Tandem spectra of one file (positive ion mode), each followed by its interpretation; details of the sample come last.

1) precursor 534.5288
95.0853	1% "C7H11+"
109.1019	1% "C8H13+"
250.2547	1% "C17H32N+"
254.2483	1% "C16H32NO+"
266.2857	3% "C18H36N+"
268.2647	3% "C17H34NO+"
284.2959	2% "C18H38NO+"
292.2638	1% "C19H34NO+"
308.2967	1% "C20H38NO+"
320.2975	1% "C21H38NO+"
326.3063	3% "C20H40NO2+"
488.5233	1% "C34H66N+ (loss of CH2O2)"
516.5165	8% "C35H66NO+ (loss of H2O)"
517.5205	3%
518.5236	1%
520.5125	4% "C34H66NO2+ (loss of CH2)"
534.5285	100% "C35H68NO2+ (precursor)"
Assignment: Ion formula C35H68NO2+; adduct and structure open. Likely class: Sphingolipids. Estimated probability 0.95. RT = 13.5 min

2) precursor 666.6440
252.2699	4%
264.2700	23% "C18H34N+"
265.2543	8% "C18H33O+"
282.2808	50% "C18H36NO+"
283.2846	3%
292.3013	5% "C20H38N+"
293.2862	2%
300.2913	24% "C18H38NO2+"
301.2946	2%
310.3120	11% "C20H40NO+"
311.3158	2%
318.3022	4% "C18H40NO3+"
328.3229	7% "C20H42NO2+"
340.3595	2%
368.3905	3%
370.3698	4%
412.3813	3%
616.6073	6% "C41H78NO2+ (loss of CH6O2)"
632.6377	7%
633.6411	4%
634.6183	23% "C41H80NO3+ (loss of CH4O)"
648.6330	12% "C42H82NO3+ (loss of H2O)"
649.6355	6%
650.6483	60%
651.6523	29%
652.6297	100% "C41H82NO4+ (loss of CH2)"
666.6431	32% "C42H84NO4+ (precursor)"
Assignment: Ion formula C42H84NO4+; adduct and structure open. Estimated probability 1.00. RT = 13.6 min

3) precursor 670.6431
252.2702	4%
264.2701	21% "C18H34N+"
265.2538	7% "C18H33O+"
265.2728	5%
282.2806	50% "C18H36NO+"
283.2844	12%
300.2911	18% "C18H38NO2+"
301.2943	5%
310.3133	3%
318.3014	2%
370.3701	5% "C23H48NO2+"
412.3811	3%
616.6067	6% "C41H78NO2+ (loss of 3 H2O)"
617.6091	3%
633.6428	2%
634.6175	22% "C41H80NO3+ (loss of 2 H2O)"
635.6200	10%
636.6235	3%
651.6518	17%
652.6288	100% "C41H82NO4+ (loss of H2O)"
653.6317	60%
654.6338	14%
655.6379	3%
670.6385	11% "C41H84NO5+ (precursor)"
Assignment: Ion C41H84NO5+, likely [M+H]+ of C41H83NO5; structure open. Estimated probability 0.97. RT = 13.6 min

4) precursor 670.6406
252.2695	3%
264.2700	17% "C18H34N+"
265.2541	6% "C18H33O+"
265.2723	4%
282.2806	47% "C18H36NO+"
283.2841	11%
300.2907	15% "C18H38NO2+"
301.2948	4%
310.3117	2%
318.3009	2%
370.3701	4% "C23H48NO2+"
412.3811	2%
616.6065	5% "C41H78NO2+ (loss of 3 H2O)"
617.6094	2%
633.6394	3%
634.6168	19% "C41H80NO3+ (loss of 2 H2O)"
635.6208	10%
636.6236	2%
651.6524	17%
652.6282	100% "C41H82NO4+ (loss of H2O)"
653.6316	51%
654.6347	13%
655.6373	2%
670.6390	11% "C41H84NO5+ (precursor)"
Assignment: Ion C41H84NO5+, likely [M+H]+ of C41H83NO5; structure open. Estimated probability 0.97. RT = 13.6 min

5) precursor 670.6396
252.2691	4%
264.2701	19% "C18H34N+"
265.2537	6% "C18H33O+"
265.2727	5%
282.2811	47% "C18H36NO+"
283.2837	12%
292.3005	2%
300.2918	16% "C18H38NO2+"
301.2950	4%
310.3128	3%
318.3028	2%
370.3702	4% "C23H48NO2+"
412.3808	3%
606.6218	6% "C40H80NO2+ (loss of CH2O2 + H2O)"
607.6241	3%
616.6072	5% "C41H78NO2+ (loss of 3 H2O)"
633.6419	3%
634.6174	19% "C41H80NO3+ (loss of 2 H2O)"
635.6198	9%
636.6257	2%
651.6527	24%
652.6277	100% "C41H82NO4+ (loss of H2O)"
653.6310	47%
654.6324	16%
655.6309	5%
670.6385	15% "C41H84NO5+ (precursor)"
Assignment: Ion C41H84NO5+, likely [M+H]+ of C41H83NO5; structure open. Estimated probability 0.96. RT = 13.6 min

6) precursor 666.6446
236.2382	4% "C16H30N+"
250.2545	2%
252.2702	4% "C17H34N+"
262.2546	6% "C18H32N+"
264.2701	18% "C18H34N+"
265.2543	10% "C18H33O+"
266.2571	2%
280.2650	7% "C18H34NO+"
281.2681	2%
282.2808	39% "C18H36NO+"
283.2839	7%
284.2935	2%
292.3012	4% "C20H38N+"
298.2756	6% "C18H36NO2+"
299.2786	1%
300.2915	18% "C18H38NO2+"
301.2942	3%
310.3122	7% "C20H40NO+"
311.3149	2%
316.2873	3% "C18H38NO3+"
328.3228	4% "C20H42NO2+"
368.3912	4% "C24H50NO+"
384.3850	3% "C24H50NO2+"
385.3341	2% "C23H45O4+"
606.6229	4% "C40H80NO2+ (loss of C2H4O2)"
630.6223	8% "C42H80NO2+ (loss of 2 H2O)"
631.6254	5%
632.6360	5%
633.6415	2%
634.6167	3% "C41H80NO3+ (loss of CH4O)"
648.6331	52% "C42H82NO3+ (loss of H2O)"
649.6368	29%
650.6469	31%
651.6515	13%
652.6288	18% "C41H82NO4+ (loss of CH2)"
666.6450	100% "C42H84NO4+ (precursor)"
Assignment: Ion formula C42H84NO4+; adduct and structure open. Estimated probability 0.99. RT = 13.7 min

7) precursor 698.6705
264.2705	3%
280.3017	2%
282.2804	7% "C18H36NO+"
292.3014	12% "C20H38N+"
293.2854	4%
293.3032	3%
296.2963	4%
300.2911	2%
310.3121	33% "C20H40NO+"
311.3154	8%
328.3227	10% "C20H42NO2+"
329.3264	2%
370.3698	4% "C23H48NO2+"
644.6374	5% "C43H82NO2+ (loss of 3 H2O)"
645.6400	3%
662.6480	21% "C43H84NO3+ (loss of 2 H2O)"
663.6519	11%
664.6563	3%
679.6474	5%
680.6598	100% "C43H86NO4+ (loss of H2O)"
681.6630	61%
682.6661	16%
683.6694	4%
698.6699	14% "C43H88NO5+ (precursor)"
Assignment: Ion C43H88NO5+, likely [M+H]+ of C43H87NO5; structure open. Estimated probability 0.98. RT = 13.7 min

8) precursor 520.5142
95.0855	1% "C7H11+"
109.1012	1% "C8H13+"
236.2386	2% "C16H30N+"
254.2494	5% "C16H32NO+"
255.2539	1%
266.2854	2% "C18H36N+"
278.2498	1% "C18H32NO+"
284.2966	1% "C18H38NO+"
320.2967	2% "C21H38NO+"
321.3021	1%
464.5213	1% "C32H66N+ (loss of C2O2)"
474.5060	1% "C33H64N+ (loss of CH2O2)"
480.5161	4%
481.5199	2%
502.5011	8% "C34H64NO+ (loss of H2O)"
503.5062	3%
504.5092	1%
520.5128	100% "C34H66NO2+ (precursor)"
Assignment: Ion formula C34H66NO2+; adduct and structure open. Likely class: Sphingolipids. Estimated probability 0.97. RT = 13.7 min

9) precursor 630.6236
232.1343	12%
252.2701	19% "C17H34N+"
253.2737	3%
264.2713	100% "C18H34N+"
265.2734	39%
266.2774	4%
282.2808	22% "C18H36NO+"
283.2843	5%
292.3018	3%
600.6113	2%
612.6113	8% "C42H78NO+ (loss of H2O)"
613.6148	4%
614.6260	5%
616.4763	5%
616.6064	4% "C41H78NO2+ (loss of CH2)"
617.4800	2%
630.6226	22% "C42H80NO2+ (precursor)"
Assignment: Ion formula C42H80NO2+; adduct and structure open. Estimated probability 1.00. RT = 13.7 min

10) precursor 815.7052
86.0964	3%
125.0003	4%
184.0758	100% "C12H10NO+"
184.1126	9% "C13H14N+"
184.1298	7%
184.1469	3%
184.1601	6%
184.2062	2%
185.0773	19%
186.0782	3%
797.6948	3%
815.7050	22% "C47H96N2O6P+ (precursor)"
Assignment: [M+H]+ of SM 42:1;O2, C47H95N2O6P. Estimated probability 0.90. RT = 13.7 min

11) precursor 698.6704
264.2701	2%
280.3013	2%
282.2805	8% "C18H36NO+"
292.3013	11% "C20H38N+"
293.2855	4% "C20H37O+"
293.3025	3%
296.2969	4%
300.2919	2%
310.3124	31% "C20H40NO+"
311.3151	8%
328.3227	9% "C20H42NO2+"
329.3261	2%
370.3698	4%
644.6377	5% "C43H82NO2+ (loss of 3 H2O)"
645.6418	3%
661.6372	3%
662.6486	20% "C43H84NO3+ (loss of 2 H2O)"
663.6518	10%
664.6552	3%
679.6471	12%
680.6593	100% "C43H86NO4+ (loss of H2O)"
681.6629	57%
682.6660	15%
683.6692	4%
698.6692	14% "C43H88NO5+ (precursor)"
Assignment: Ion C43H88NO5+, likely [M+H]+ of C43H87NO5; structure open. Likely class: Sphingolipids. Estimated probability 0.98. RT = 13.7 min

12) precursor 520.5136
95.0855	1% "C7H11+"
109.1012	1% "C8H13+"
236.2400	1%
254.2495	4% "C16H32NO+"
255.2524	1%
266.2863	2% "C18H36N+"
278.2492	1% "C18H32NO+"
284.2964	1% "C18H38NO+"
312.2909	1% "C19H38NO2+"
320.2958	2% "C21H38NO+"
321.3001	1%
464.5201	1% "C32H66N+ (loss of C2O2)"
474.5070	1% "C33H64N+ (loss of CH2O2)"
480.5168	7%
481.5194	2%
502.5012	7% "C34H64NO+ (loss of H2O)"
503.5058	3%
504.5089	1%
506.4938	1% "C33H64NO2+ (loss of CH2)"
520.5123	100% "C34H66NO2+ (precursor)"
Assignment: Ion formula C34H66NO2+; adduct and structure open. Estimated probability 0.97. RT = 13.7 min

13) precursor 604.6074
236.2389	3%
250.2538	3%
252.2699	13% "C17H34N+"
253.2733	2%
264.2706	100% "C18H34N+"
265.2734	27%
266.2787	3%
282.2807	15% "C18H36NO+"
283.2842	3%
292.3013	9% "C20H38N+"
293.3051	2%
340.3587	3%
586.5952	4% "C40H76NO+ (loss of H2O)"
587.6003	2%
604.6060	10% "C40H78NO2+ (precursor)"
Assignment: Head-group and chain ions give ceramide: Cer 18:1;O2/22:0, C40H79NO3, [M+H-H2O]+. Double-bond positions are not determined. RT = 13.7 min

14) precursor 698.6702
264.2695	3%
280.2653	2%
280.3017	2%
282.2807	7% "C18H36NO+"
292.3010	11% "C20H38N+"
293.2852	4%
293.3037	3%
296.2966	4%
310.3121	29% "C20H40NO+"
311.3162	8%
328.3229	9% "C20H42NO2+"
329.3259	2%
370.3697	4%
644.6396	5% "C43H82NO2+ (loss of 3 H2O)"
645.6405	3%
661.6370	3%
662.6486	20% "C43H84NO3+ (loss of 2 H2O)"
663.6519	9%
664.6562	3%
679.6468	13%
680.6593	100% "C43H86NO4+ (loss of H2O)"
681.6626	53%
682.6666	14%
683.6697	3%
698.6691	15% "C43H88NO5+ (precursor)"
Assignment: Ion C43H88NO5+, likely [M+H]+ of C43H87NO5; structure open. Likely class: Sphingolipids. Estimated probability 0.97. RT = 13.7 min

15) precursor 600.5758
121.0653	57% "C8H9O+"
122.0686	5%
138.0916	15% "C8H12NO+"
236.2387	3%
250.2539	2%
252.2703	11% "C17H34N+"
264.2703	100% "C18H34N+"
282.2809	12% "C18H36NO+"
292.3020	7% "C20H38N+"
340.3605	3%
586.5957	5%
600.5754	55% "C40H74NO2+ (precursor)"
Assignment: Cer 18:1;O2/22:2, C40H75NO3, [M+H-H2O]+; ceramide by its class-specific fragments. RT = 13.7 min

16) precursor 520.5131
95.0857	1% "C7H11+"
109.1017	1% "C8H13+"
236.2381	1% "C16H30N+"
254.2496	4% "C16H32NO+"
255.2536	1%
266.2848	2% "C18H36N+"
278.2482	1% "C18H32NO+"
284.2948	1% "C18H38NO+"
312.2926	1% "C19H38NO2+"
320.2962	2% "C21H38NO+"
464.5245	1%
474.5047	1% "C33H64N+ (loss of CH2O2)"
480.5173	9%
481.5184	3%
482.5254	1%
502.5020	7% "C34H64NO+ (loss of H2O)"
503.5053	3%
504.5088	1%
506.4992	1%
520.5123	100% "C34H66NO2+ (precursor)"
Assignment: Ion formula C34H66NO2+; adduct and structure open. Likely class: Sphingolipids. Estimated probability 0.97. RT = 13.7 min

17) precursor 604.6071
236.2392	2%
250.2544	3%
252.2696	10% "C17H34N+"
253.2731	2%
264.2703	100% "C18H34N+"
265.2736	23%
266.2798	4%
282.2806	12% "C18H36NO+"
283.2855	3%
284.2962	2%
292.3013	7% "C20H38N+"
293.3049	2%
340.3593	6% "C22H46NO+"
586.5961	3%
587.5965	2%
604.6058	10% "C40H78NO2+ (precursor)"
Assignment: [M+H-H2O]+ of Cer 18:1;O2/22:0, C40H79NO3 (rule-based lipid annotation). RT = 13.7 min

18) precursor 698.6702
262.2539	2%
264.2700	4%
282.2807	8% "C18H36NO+"
292.3018	11% "C20H38N+"
293.2851	4%
293.3034	2%
296.2959	3%
300.2911	3%
310.3124	28% "C20H40NO+"
311.3158	6%
328.3225	8% "C20H42NO2+"
370.3694	3%
506.4987	2%
644.6378	5% "C43H82NO2+ (loss of 3 H2O)"
645.6407	2%
661.6369	3%
662.6485	20% "C43H84NO3+ (loss of 2 H2O)"
663.6512	10%
664.6521	2%
679.6468	12%
680.6590	100% "C43H86NO4+ (loss of H2O)"
681.6629	52%
682.6654	16%
683.6646	4%
698.6698	14% "C43H88NO5+ (precursor)"
Assignment: Ion C43H88NO5+, likely [M+H]+ of C43H87NO5; structure open. Likely class: Sphingolipids. Estimated probability 0.98. RT = 13.7 min
